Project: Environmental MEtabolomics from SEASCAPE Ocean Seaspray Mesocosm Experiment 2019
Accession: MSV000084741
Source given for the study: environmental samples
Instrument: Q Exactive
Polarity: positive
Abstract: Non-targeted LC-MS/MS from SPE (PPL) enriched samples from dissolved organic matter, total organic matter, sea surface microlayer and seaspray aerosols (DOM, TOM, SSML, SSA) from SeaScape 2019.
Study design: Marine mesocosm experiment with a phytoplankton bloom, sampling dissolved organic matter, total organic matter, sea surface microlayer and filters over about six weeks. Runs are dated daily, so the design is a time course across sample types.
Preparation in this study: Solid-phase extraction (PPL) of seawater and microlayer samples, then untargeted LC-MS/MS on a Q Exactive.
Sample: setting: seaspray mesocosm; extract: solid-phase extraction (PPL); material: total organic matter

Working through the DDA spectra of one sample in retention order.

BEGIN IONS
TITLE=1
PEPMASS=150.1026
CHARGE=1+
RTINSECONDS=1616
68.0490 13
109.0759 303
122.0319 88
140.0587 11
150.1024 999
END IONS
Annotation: Ion formula C8H12N3+; adduct and structure open. (p = 0.99).
Fragment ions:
  m/z 68.0490 C4H6N+ (C4H6N2 lost)
  m/z 109.0759 C6H9N2+ (C2H3N lost)
  m/z 150.1024 precursor

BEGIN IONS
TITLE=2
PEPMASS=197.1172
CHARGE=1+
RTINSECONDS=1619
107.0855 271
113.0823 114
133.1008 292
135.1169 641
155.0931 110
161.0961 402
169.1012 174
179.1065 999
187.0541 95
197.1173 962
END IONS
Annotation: [M+H]+ of C11H16O3. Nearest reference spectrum Loliolide, CC1(C)CC(O)CC2(C)OC(=O)C=C12; the fit is partial, so an isomer is as likely.
Fragment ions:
  m/z 107.0855 C8H11+ (C3H6O3 lost)
  m/z 133.1008 C10H13+ (CH2O2 + H2O lost)
  m/z 135.1169 C10H15+ (CH2O3 lost)
  m/z 161.0961 C11H13O+ (2 H2O lost)
  m/z 179.1065 C11H15O2+ (H2O lost)
  m/z 197.1173 precursor

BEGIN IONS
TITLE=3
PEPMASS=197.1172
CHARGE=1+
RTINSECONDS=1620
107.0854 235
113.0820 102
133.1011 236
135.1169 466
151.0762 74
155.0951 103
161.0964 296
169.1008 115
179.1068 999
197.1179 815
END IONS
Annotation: C11H16O3, [M+H]+: Loliolide or an isomer (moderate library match). CC1(C)CC(O)CC2(C)OC(=O)C=C12.
Fragment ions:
  m/z 107.0854 C8H11+ (C3H6O3 lost)
  m/z 133.1011 C10H13+ (CH2O2 + H2O lost)
  m/z 135.1169 C10H15+ (CH2O3 lost)
  m/z 151.0762 C9H11O2+ (C2H6O lost)
  m/z 161.0964 C11H13O+ (2 H2O lost)
  m/z 179.1068 C11H15O2+ (H2O lost)
  m/z 197.1179 precursor

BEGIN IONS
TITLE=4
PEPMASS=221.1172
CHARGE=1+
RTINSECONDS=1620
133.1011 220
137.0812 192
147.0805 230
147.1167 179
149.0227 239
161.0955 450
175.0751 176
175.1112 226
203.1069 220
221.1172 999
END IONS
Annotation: Ion formula C13H17O3+; adduct and structure open. (p = 1.00).
Fragment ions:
  m/z 133.1011 C10H13+ (C3H4O3 lost)
  m/z 147.0805 C10H11O+ (C3H6O2 lost)
  m/z 147.1167 C11H15+ (C2H2O3 lost)
  m/z 149.0227 C8H5O3+ (C5H12 lost)
  m/z 161.0955 C11H13O+ (C2H4O2 lost)
  m/z 175.0751 C11H11O2+ (C2H6O lost)
  m/z 175.1112 C12H15O+ (CH2O2 lost)
  m/z 203.1069 C13H15O2+ (H2O lost)
  m/z 221.1172 precursor
